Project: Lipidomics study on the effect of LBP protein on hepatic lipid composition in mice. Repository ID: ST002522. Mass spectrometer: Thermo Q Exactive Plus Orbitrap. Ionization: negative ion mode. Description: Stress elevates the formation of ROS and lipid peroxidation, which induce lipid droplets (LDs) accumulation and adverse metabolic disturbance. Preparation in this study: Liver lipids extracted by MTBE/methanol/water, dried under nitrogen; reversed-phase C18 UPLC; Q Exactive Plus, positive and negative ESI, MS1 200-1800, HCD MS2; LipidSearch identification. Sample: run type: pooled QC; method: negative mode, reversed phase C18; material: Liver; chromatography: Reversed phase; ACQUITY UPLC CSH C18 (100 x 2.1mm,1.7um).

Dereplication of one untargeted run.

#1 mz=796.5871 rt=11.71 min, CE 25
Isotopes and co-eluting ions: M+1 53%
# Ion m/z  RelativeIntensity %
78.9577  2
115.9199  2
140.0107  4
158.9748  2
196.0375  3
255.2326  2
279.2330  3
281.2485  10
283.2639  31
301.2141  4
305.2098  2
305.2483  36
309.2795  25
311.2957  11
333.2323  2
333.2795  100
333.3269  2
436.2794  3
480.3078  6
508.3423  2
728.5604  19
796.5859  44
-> Main product ions: 333.2795 C22H37O2-, 309.2795 C20H37O2-, 305.2483 C20H33O2-, 283.2639 C18H35O2-. phosphatidylethanolamine; PE 40:3; C45H84NO8P; [M-H]-. Only the total of carbons and double bonds is known.

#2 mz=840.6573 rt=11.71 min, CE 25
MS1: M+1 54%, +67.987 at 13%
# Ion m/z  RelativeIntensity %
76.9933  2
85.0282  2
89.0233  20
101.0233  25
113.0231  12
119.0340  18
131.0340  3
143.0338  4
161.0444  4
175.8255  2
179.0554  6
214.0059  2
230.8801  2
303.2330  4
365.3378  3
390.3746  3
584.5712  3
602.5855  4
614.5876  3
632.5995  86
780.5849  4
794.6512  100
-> Assigned ions: 794.6512 C47H88NO8-, 632.5995 C41H78NO3-, 119.0340 C4H7O4-. Ion formula C48H90NO10-; adduct and structure open.

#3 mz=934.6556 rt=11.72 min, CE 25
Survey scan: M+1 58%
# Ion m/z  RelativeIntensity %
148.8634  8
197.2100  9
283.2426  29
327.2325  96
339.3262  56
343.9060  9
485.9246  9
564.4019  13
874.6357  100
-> Assigned ions: 339.3262 C22H43O2-, 327.2325 C22H31O2-. Fragments are those of a phosphatidylcholine. Mass fits PC 22:0_22:6, C52H92NO8P, as [M+HCOO]-.

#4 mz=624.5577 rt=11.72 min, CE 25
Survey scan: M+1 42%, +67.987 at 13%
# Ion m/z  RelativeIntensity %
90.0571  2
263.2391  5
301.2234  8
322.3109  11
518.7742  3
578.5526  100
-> Fragments: 578.5526 C37H72NO3-, 322.3109 C21H40NO-. Ion formula C38H74NO5-; adduct and structure open. Likely class: Sphingolipids.

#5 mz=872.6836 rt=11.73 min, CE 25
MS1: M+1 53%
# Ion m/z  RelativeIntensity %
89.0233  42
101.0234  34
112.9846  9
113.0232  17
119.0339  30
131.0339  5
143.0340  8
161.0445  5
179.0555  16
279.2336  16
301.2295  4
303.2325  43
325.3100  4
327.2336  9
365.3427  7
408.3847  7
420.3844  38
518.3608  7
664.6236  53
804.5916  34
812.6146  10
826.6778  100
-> Assigned ions: 826.6778 C48H92NO9-, 664.6236 C42H82NO4-, 303.2325 C20H31O2-. Ion formula C49H94NO11-; adduct and structure open.

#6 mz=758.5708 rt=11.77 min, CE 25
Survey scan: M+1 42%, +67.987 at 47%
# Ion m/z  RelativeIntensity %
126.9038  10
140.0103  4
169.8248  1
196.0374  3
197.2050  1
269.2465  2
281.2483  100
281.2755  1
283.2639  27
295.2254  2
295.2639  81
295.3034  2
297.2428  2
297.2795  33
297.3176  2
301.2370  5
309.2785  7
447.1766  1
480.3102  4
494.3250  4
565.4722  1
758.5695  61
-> Peaks explained: 297.2795 C19H37O2-, 295.2639 C19H35O2-, 281.2483 C18H33O2-. Level 3: PE 37:1 | C42H82NO8P | [M-H]-.

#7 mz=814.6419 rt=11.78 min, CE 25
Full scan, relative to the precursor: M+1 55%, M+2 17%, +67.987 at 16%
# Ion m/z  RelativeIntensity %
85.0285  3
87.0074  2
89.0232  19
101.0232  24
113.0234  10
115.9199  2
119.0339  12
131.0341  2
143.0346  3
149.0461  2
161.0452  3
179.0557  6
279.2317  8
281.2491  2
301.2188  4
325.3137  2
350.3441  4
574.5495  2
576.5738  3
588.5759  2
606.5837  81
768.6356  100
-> Fragments: 768.6356 C45H86NO8-, 606.5837 C39H76NO3-, 119.0339 C4H7O4-, 113.0234 C5H5O3-. Ion formula C46H88NO10-; adduct and structure open.

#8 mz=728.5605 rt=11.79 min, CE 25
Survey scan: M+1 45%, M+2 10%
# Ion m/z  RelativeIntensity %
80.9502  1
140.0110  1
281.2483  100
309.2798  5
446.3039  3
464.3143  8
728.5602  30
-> Fragment formulas: 464.3143 C23H47NO6P-, 281.2483 C18H33O2-. Ion formula C41H79NO7P-; adduct and structure open.

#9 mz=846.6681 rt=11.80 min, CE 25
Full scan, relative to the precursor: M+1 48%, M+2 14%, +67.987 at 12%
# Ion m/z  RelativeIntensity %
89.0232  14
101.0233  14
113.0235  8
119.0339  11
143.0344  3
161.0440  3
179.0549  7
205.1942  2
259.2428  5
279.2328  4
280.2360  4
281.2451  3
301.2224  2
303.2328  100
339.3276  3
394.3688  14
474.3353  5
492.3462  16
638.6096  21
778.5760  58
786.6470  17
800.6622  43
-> Assigned ions: 800.6622 C46H90NO9-, 638.6096 C40H80NO4-, 303.2328 C20H31O2-. Ion formula C47H92NO11-; adduct and structure open. Likely class: Fatty Acyls.

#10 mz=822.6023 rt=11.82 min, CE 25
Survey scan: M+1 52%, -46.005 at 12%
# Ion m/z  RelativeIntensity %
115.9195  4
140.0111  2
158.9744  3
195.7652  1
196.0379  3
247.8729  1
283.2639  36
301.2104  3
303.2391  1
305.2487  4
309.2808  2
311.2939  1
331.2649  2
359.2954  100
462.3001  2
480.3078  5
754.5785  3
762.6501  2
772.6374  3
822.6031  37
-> Assigned ions: 359.2954 C24H39O2-, 283.2639 C18H35O2-. Fragments are those of a phosphatidylethanolamine. Mass fits PE 18:0_24:4, C47H86NO8P, as [M-H]-.

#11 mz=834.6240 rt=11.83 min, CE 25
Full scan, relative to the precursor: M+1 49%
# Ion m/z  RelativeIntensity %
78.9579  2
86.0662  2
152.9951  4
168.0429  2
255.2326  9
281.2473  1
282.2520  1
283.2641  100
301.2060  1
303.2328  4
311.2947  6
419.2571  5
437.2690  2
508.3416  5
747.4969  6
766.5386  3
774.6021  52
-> PC 18:0_18:0, C44H88NO8P, [M+HCOO]-; phosphatidylcholine by its class-specific fragments.

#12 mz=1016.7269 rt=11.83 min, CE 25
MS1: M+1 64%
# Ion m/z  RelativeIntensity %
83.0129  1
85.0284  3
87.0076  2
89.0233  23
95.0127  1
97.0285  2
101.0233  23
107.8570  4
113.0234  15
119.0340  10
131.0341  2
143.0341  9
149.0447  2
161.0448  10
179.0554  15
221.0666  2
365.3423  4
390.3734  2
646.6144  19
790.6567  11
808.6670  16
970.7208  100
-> Main product ions: 970.7208 C54H100NO13-, 808.6670 C48H90NO8-, 646.6144 C42H80NO3-, 179.0554 C6H11O6-, 113.0234 C5H5O3-, 101.0233 C4H5O3-. Ion formula C55H102NO15-; adduct and structure open. Likely class: Sphingolipids.

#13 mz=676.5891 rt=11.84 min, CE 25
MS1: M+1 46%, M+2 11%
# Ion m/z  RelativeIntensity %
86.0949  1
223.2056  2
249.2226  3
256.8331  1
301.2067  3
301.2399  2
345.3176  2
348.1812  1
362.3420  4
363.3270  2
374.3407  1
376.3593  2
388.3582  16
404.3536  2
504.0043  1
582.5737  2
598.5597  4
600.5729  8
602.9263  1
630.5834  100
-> Main product ions: 630.5834 C41H76NO3-, 600.5729 C40H74NO2-, 388.3582 C26H46NO-. Ion formula C42H78NO5-; adduct and structure open. Likely class: Sphingolipids.

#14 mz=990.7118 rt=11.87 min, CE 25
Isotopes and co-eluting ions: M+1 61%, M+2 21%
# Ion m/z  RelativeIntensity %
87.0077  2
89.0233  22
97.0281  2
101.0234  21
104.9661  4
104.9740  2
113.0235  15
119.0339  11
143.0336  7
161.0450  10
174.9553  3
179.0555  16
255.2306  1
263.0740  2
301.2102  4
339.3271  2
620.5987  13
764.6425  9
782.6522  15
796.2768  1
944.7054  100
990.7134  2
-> Fragments: 944.7054 C52H98NO13-, 179.0555 C6H11O6-, 101.0234 C4H5O3-. Ion formula C53H100NO15-; adduct and structure open. Likely class: Sphingolipids.

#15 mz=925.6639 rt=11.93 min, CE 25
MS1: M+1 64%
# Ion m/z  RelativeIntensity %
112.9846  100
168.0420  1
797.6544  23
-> Ion formula C49H95N2NaO10P-; adduct and structure open. This ion alone may not settle the call.

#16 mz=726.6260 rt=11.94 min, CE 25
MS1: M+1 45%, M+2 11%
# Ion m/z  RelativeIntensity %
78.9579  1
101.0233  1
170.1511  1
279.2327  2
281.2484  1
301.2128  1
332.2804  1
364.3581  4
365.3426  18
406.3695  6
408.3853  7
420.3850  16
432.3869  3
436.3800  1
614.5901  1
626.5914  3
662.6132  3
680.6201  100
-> Ion formula C43H84NO7-; adduct and structure open. Likely class: Sphingolipids.

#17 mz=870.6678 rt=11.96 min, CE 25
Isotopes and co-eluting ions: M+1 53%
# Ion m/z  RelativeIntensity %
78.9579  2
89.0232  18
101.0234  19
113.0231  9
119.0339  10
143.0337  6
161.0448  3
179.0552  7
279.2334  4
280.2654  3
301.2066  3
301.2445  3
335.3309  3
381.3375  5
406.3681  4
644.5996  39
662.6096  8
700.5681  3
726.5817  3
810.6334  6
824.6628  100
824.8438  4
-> Main product ions: 824.6628 C48H90NO9-, 644.5996 C42H78NO3-, 119.0339 C4H7O4-, 101.0234 C4H5O3-. Ion formula C49H92NO11-; adduct and structure open. Likely class: Sphingolipids.

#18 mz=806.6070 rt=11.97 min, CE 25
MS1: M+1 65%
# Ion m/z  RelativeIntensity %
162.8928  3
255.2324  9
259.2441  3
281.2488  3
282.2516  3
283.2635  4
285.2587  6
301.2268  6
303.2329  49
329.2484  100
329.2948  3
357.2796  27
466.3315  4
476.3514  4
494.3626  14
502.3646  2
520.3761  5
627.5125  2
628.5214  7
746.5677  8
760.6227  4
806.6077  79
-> Main product ions: 494.3626 C25H53NO6P-, 357.2796 C24H37O2-, 329.2484 C22H33O2-, 303.2329 C20H31O2-, 285.2587 C21H33-, 255.2324 C16H31O2-. C47H85NO7P-; most likely C47H86NO7P as [M-H]-. No structure assigned. Likely class: Glycerophospholipids.

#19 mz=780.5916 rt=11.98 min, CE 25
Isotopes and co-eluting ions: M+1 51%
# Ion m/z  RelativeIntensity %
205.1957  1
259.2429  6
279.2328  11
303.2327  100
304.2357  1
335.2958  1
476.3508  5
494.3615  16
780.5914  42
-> Fragment formulas: 494.3615 C25H53NO6P-, 476.3508 C25H51NO5P-, 303.2327 C20H31O2-, 279.2328 C18H31O2-, 259.2429 C19H31-. Ion formula C45H83NO7P-; adduct and structure open. Likely class: Glycerophospholipids.

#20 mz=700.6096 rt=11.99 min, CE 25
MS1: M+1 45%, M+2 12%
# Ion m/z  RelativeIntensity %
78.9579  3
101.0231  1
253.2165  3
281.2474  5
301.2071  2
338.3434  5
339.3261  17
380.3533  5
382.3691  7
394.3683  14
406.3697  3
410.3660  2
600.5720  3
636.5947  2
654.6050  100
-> Fragment formulas: 654.6050 C40H80NO5-, 394.3683 C25H48NO2-, 382.3691 C24H48NO2-, 380.3533 C24H46NO2-, 339.3261 C22H43O2-, 338.3434 C22H44NO-. Ion formula C41H82NO7-; adduct and structure open.

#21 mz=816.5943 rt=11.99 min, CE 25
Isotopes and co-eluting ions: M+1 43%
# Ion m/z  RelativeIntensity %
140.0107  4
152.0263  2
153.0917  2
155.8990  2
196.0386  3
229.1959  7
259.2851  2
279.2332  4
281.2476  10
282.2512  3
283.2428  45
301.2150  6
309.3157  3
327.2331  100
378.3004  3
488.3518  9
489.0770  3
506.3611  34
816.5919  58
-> Assigned ions: 506.3611 C26H53NO6P-, 488.3518 C26H51NO5P-, 327.2331 C22H31O2-, 283.2428 C21H31-. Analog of PE O-40:7; mass difference +42.0470, +C3H6. Formula C48H84NO7P, [M-H]-. Suggests C3H6 more (longer chain). Treat the relationship as a lead only.

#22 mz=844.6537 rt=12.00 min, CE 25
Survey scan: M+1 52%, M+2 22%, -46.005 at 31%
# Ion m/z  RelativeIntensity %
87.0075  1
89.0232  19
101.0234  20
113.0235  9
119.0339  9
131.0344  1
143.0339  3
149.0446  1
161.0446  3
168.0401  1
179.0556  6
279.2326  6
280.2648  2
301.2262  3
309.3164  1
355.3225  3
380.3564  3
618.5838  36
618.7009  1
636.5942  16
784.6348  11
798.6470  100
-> Ion formula C47H90NO11-; adduct and structure open.

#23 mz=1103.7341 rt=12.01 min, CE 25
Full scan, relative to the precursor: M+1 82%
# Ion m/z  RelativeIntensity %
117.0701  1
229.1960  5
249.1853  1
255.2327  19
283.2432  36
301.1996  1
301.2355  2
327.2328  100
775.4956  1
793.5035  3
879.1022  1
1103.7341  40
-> Fragments: 327.2328 C22H31O2-, 283.2432 C21H31-, 255.2327 C16H31O2-. C66H104O11P-; most likely C66H105O11P as [M-H]-. No structure assigned.
Candidates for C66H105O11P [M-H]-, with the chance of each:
  CCC=CCC=CCC=CCC=CCC=CCC=CCCC(=O)OCC(COP(=O)(O)OCC(CO)OC(=O)CCCCCCCCCCCCCCC)OC(=O)CCC=CCC=CCC=CCC=CCC=CCC=CCC, p=42%
  CCC=CCC=CCC=CCC=CCC=CCC=CCCC(=O)OC(CO)COP(=O)(O)OCC(COC(=O)CCCCCCCCCCCCCCC)OC(=O)CCC=CCC=CCC=CCC=CCC=CCC=CCC, p=19%
  CCC=CCC=CCC=CCC=CCC=CCC=CCCC(=O)OCC(COP(=O)(O)OCC(CO)OC(=O)CCCCCCCC=CCC=CCC=CCC)OC(=O)CCCCCCCCCC=CCC=CCC=CCC, p=10%
  CCC=CCC=CCC=CCC=CCC=CCC=CCCC(=O)OC(COC(=O)CCCC=CCC=CCC=CCC=CCC=CCC)COP(=O)(O)OCC(CO)OC(=O)CCCCCCCC=CCCCCCCCC, p=4%
  CCC=CCC=CCC=CCC=CCC=CCC=CCCC(=O)OC(COC(=O)CCCCCCCC=CCCCCCCCC)COP(=O)(O)OCC(CO)OC(=O)CCCC=CCC=CCC=CCC=CCC=CCC, p=3%
  something else, p=22%

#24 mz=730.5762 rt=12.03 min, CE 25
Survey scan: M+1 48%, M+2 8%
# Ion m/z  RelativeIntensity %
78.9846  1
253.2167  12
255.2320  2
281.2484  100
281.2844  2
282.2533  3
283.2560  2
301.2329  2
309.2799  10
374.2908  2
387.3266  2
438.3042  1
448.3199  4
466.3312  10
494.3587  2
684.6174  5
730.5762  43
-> C41H81NO7P-; most likely C41H82NO7P as [M-H]-. No structure assigned. Likely class: Glycerophospholipids.

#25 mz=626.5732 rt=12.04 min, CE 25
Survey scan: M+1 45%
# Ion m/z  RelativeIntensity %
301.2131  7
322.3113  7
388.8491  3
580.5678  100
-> Fragment formulas: 580.5678 C37H74NO3-, 322.3113 C21H40NO-. Ion formula C38H76NO5-; adduct and structure open. Likely class: Sphingolipids.
